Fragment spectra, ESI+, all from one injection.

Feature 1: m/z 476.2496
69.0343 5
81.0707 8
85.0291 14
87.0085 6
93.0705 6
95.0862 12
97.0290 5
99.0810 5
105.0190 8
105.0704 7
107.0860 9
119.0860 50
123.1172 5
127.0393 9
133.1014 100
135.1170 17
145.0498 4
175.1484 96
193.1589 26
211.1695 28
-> Ion C22H38NO10+, likely [M+NH4]+ of C22H34O10; structure open. Collision energy 27.5.
Peak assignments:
  211.1695 C13H23O2+
  193.1589 C13H21O+
  175.1484 C13H19+
  145.0498 C6H9O4+
  135.1170 C10H15+
  133.1014 C10H13+
  127.0393 C6H7O3+
  123.1172 C9H15+
  119.0860 C9H11+
  107.0860 C8H11+
  105.0704 C8H9+
  105.0190 C3H5O4+
  99.0810 C6H11O+
  97.0290 C5H5O2+
  95.0862 C7H11+
  93.0705 C7H9+
  87.0085 C3H3O3+
  85.0291 C4H5O2+
  81.0707 C6H9+
  69.0343 C4H5O+

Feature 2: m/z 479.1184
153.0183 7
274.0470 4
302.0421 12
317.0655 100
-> C22H22O12, seen as [M+H]+. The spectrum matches Isorhamnetin-3-O-glucoside, COc1cc(-c2oc3cc(O)cc(O)c3c(=O)c2OC2OC(CO)C(O)C(O)C2O)ccc1O (MSI level 2). Regioisomers cannot be ruled out by MS2. Collision energy 27.5.
Peak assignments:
  317.0655 C16H13O7+ loss of C6H10O5
  302.0421 C15H10O7+•
  153.0183 C7H5O4+

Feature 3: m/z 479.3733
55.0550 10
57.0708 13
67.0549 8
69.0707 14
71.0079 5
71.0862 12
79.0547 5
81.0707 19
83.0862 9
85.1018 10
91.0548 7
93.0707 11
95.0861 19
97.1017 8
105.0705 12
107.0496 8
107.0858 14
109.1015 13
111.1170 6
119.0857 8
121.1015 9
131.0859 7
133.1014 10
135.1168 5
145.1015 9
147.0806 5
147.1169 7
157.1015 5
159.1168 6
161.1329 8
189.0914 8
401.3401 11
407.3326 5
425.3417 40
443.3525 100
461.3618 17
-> Ion C29H51O5+, likely [M+H]+ of C29H50O5; structure open. Collision energy 27.5.
Peak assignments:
  443.3525 C29H47O3+ loss of 2 H2O
  425.3417 C29H45O2+ loss of 3 H2O
  407.3326 C29H43O+ loss of H8O4
  189.0914 C12H13O2+
  161.1329 C12H17+
  159.1168 C12H15+
  157.1015 C12H13+
  147.1169 C11H15+
  147.0806 C10H11O+
  145.1015 C11H13+
  135.1168 C10H15+
  133.1014 C10H13+
  131.0859 C10H11+
  121.1015 C9H13+
  119.0857 C9H11+
  111.1170 C8H15+
  109.1015 C8H13+
  107.0858 C8H11+
  107.0496 C7H7O+
  105.0705 C8H9+
  97.1017 C7H13+
  95.0861 C7H11+
  93.0707 C7H9+
  91.0548 C7H7+
  85.1018 C6H13+
  83.0862 C6H11+
  81.0707 C6H9+
  79.0547 C6H7+
  71.0862 C5H11+
  69.0707 C5H9+
  67.0549 C5H7+
  57.0708 C4H9+
  55.0550 C4H7+

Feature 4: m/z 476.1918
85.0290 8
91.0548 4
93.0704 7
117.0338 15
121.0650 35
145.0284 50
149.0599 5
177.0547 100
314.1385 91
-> Ion C24H30NO9+, likely [M+H]+ of C24H29NO9; structure open. Class: Organooxygen compounds. Collision energy 27.5.
Peak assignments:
  314.1385 C18H20NO4+ loss of C6H10O5
  177.0547 C10H9O3+
  149.0599 C9H9O2+
  145.0284 C9H5O2+
  121.0650 C8H9O+
  117.0338 C8H5O+
  93.0704 C7H9+
  91.0548 C7H7+
  85.0290 C4H5O2+
Possible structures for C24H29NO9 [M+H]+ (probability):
  COc1cc(C=CC(=O)NCCc2ccc(O)cc2)ccc1OC1OC(CO)C(O)C(O)C1O: 0.47
  N-feruloyl tyramine-4-O-glucoside, COc1cc(C=CC(=O)NCCc2ccc(OC3OC(CO)C(O)C(O)C3O)cc2)ccc1O: 0.30
  other: 0.23

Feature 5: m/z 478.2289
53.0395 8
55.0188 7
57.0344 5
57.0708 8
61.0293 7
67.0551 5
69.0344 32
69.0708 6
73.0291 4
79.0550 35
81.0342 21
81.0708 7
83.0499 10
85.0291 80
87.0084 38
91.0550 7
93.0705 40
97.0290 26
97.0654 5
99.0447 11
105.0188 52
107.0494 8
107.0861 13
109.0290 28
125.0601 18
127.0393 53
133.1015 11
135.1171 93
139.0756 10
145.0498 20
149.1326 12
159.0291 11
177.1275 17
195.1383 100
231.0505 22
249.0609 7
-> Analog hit: 2-[2-[(Z)-pent-2-enyl]-3-[3,4,5-trihydroxy-6-(hydroxymethyl)oxan-2-yl]oxycyclopentyl]acetic acid | CCC=CCC1C(CC(=O)O)CCC1OC1OC(CO)C(O)C(O)C1O | [M+NH4]+ | delta +86.0004 | +C3H2O3. Formula C21H32O11, [M+NH4]+. The scaffold is a hypothesis. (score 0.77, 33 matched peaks). Collision energy 27.5.
Peak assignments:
  231.0505 C9H11O7+
  195.1383 C12H19O2+
  177.1275 C12H17O+
  159.0291 C6H7O5+
  149.1326 C11H17+
  145.0498 C6H9O4+
  139.0756 C8H11O2+
  135.1171 C10H15+
  133.1015 C10H13+
  127.0393 C6H7O3+
  125.0601 C7H9O2+
  109.0290 C6H5O2+
  107.0861 C8H11+
  107.0494 C7H7O+
  99.0447 C5H7O2+
  97.0654 C6H9O+
  97.0290 C5H5O2+
  93.0705 C7H9+
  91.0550 C7H7+
  85.0291 C4H5O2+
  83.0499 C5H7O+
  81.0708 C6H9+
  81.0342 C5H5O+
  79.0550 C6H7+
  73.0291 C3H5O2+
  69.0708 C5H9+
  69.0344 C4H5O+
  67.0551 C5H7+
  61.0293 C2H5O2+
  57.0708 C4H9+
  57.0344 C3H5O+

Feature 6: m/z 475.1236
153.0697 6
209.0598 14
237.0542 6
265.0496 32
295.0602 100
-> Ion formula probably C23H23O11+. Collision energy 27.5.
Peak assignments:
  295.0602 C17H11O5+ loss of C6H12O6
  265.0496 C16H9O4+
  237.0542 C15H9O3+
  209.0598 C14H9O2+
  153.0697 C12H9+

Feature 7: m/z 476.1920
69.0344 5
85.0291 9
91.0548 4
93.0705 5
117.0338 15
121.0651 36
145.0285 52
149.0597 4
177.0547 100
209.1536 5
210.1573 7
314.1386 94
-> Ion C24H30NO9+, likely [M+H]+ of C24H29NO9; structure open. Class: Organooxygen compounds. Collision energy 27.5.
Peak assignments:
  314.1386 C18H20NO4+ loss of C6H10O5
  209.1536 C13H21O2+
  177.0547 C10H9O3+
  149.0597 C9H9O2+
  145.0285 C9H5O2+
  121.0651 C8H9O+
  117.0338 C8H5O+
  93.0705 C7H9+
  91.0548 C7H7+
  85.0291 C4H5O2+
  69.0344 C4H5O+
Possible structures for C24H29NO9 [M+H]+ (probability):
  COc1cc(C=CC(=O)NCCc2ccc(O)cc2)ccc1OC1OC(CO)C(O)C(O)C1O: 0.47
  N-feruloyl tyramine-4-O-glucoside, COc1cc(C=CC(=O)NCCc2ccc(OC3OC(CO)C(O)C(O)C3O)cc2)ccc1O: 0.30
  other: 0.23

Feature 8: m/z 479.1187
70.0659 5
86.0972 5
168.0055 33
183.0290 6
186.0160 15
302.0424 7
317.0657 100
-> Formula C22H22O12, ion [M+H]+. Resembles Isorhamnetin-3-O-glucoside (COc1cc(-c2oc3cc(O)cc(O)c3c(=O)c2OC2OC(CO)C(O)C(O)C2O)ccc1O) but not peak for peak; possibly an isomer. Could also be Nepitrin (COc1c(OC2OC(CO)C(O)C(O)C2O)cc2oc(-c3ccc(O)c(O)c3)cc(=O)c2c1O). Collision energy 27.5.
Peak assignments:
  317.0657 C16H13O7+ loss of C6H10O5

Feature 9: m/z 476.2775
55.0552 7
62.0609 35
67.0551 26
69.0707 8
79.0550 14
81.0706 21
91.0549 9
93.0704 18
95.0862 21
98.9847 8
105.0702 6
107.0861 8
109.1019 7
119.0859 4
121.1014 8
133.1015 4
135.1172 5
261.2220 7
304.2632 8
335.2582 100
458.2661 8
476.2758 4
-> Fragments are those of a lysophosphatidylethanolamine. Mass fits LPE 18:3, C23H42NO7P, as [M+H]+. Collision energy 27.5.
Peak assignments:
  476.2758 C23H43NO7P+ precursor
  458.2661 C23H41NO6P+ loss of H2O
  335.2582 C21H35O3+ loss of C2H8NO4P
  304.2632 C20H34NO+ loss of C3H9O6P
  261.2220 C18H29O+
  135.1172 C10H15+
  133.1015 C10H13+
  121.1014 C9H13+
  119.0859 C9H11+
  109.1019 C8H13+
  107.0861 C8H11+
  105.0702 C8H9+
  98.9847 H4O4P+
  95.0862 C7H11+
  93.0704 C7H9+
  91.0549 C7H7+
  81.0706 C6H9+
  79.0550 C6H7+
  69.0707 C5H9+
  67.0551 C5H7+
  62.0609 C2H8NO+
  55.0552 C4H7+

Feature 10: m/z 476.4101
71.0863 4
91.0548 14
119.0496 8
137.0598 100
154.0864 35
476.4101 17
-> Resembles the [M+H]+ spectrum of a known compound (CCCCCCCCCCCCCCCCCCCCCC(=O)NCCc1ccc(O)c(OC)c1, m/z 490.4255); the precursor differs by -CH2. Ion C30H54NO3+, neutral C30H53NO3. Suggests one CH2 fewer (demethylated form or lower homolog). Collision energy 27.5.
Peak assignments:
  476.4101 C30H54NO3+ precursor
  154.0864 C8H12NO2+
  137.0598 C8H9O2+
  119.0496 C8H7O+
  91.0548 C7H7+
  71.0863 C5H11+

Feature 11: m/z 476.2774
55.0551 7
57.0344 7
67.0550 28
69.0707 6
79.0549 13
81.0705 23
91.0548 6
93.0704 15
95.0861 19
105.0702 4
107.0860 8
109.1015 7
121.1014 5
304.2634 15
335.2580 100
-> Level 3: LPE 18:3 | C23H42NO7P | [M+H]+. Collision energy 27.5.
Peak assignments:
  335.2580 C21H35O3+ loss of C2H8NO4P
  304.2634 C20H34NO+ loss of C3H9O6P
  121.1014 C9H13+
  109.1015 C8H13+
  107.0860 C8H11+
  105.0702 C8H9+
  95.0861 C7H11+
  93.0704 C7H9+
  91.0548 C7H7+
  81.0705 C6H9+
  79.0549 C6H7+
  69.0707 C5H9+
  67.0550 C5H7+
  57.0344 C3H5O+
  55.0551 C4H7+

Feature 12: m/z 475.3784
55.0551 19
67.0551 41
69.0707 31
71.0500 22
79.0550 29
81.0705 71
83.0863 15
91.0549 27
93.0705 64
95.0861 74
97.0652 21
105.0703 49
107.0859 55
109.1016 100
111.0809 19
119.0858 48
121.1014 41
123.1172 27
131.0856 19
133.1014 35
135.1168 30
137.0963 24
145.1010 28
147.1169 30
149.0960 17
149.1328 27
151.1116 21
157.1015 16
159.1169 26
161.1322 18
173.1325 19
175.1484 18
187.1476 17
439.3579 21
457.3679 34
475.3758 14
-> Ion C30H51O4+, likely [M+H]+ of C30H50O4; structure open. Collision energy 27.5.
Peak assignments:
  475.3758 C30H51O4+ precursor
  457.3679 C30H49O3+ loss of H2O
  439.3579 C30H47O2+ loss of 2 H2O
  187.1476 C14H19+
  175.1484 C13H19+
  173.1325 C13H17+
  161.1322 C12H17+
  159.1169 C12H15+
  157.1015 C12H13+
  151.1116 C10H15O+
  149.1328 C11H17+
  149.0960 C10H13O+
  147.1169 C11H15+
  145.1010 C11H13+
  137.0963 C9H13O+
  135.1168 C10H15+
  133.1014 C10H13+
  131.0856 C10H11+
  123.1172 C9H15+
  121.1014 C9H13+
  119.0858 C9H11+
  111.0809 C7H11O+
  109.1016 C8H13+
  107.0859 C8H11+
  105.0703 C8H9+
  97.0652 C6H9O+
  95.0861 C7H11+
  93.0705 C7H9+
  91.0549 C7H7+
  83.0863 C6H11+
  81.0705 C6H9+
  79.0550 C6H7+
  71.0500 C4H7O+
  69.0707 C5H9+
  67.0551 C5H7+
  55.0551 C4H7+

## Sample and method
Study organism: Bassia scoparia
Mass spectrometer: Q Exactive
Data set: Reference metabolome of Bassia scoparia, several tissues, redundant spectra removed
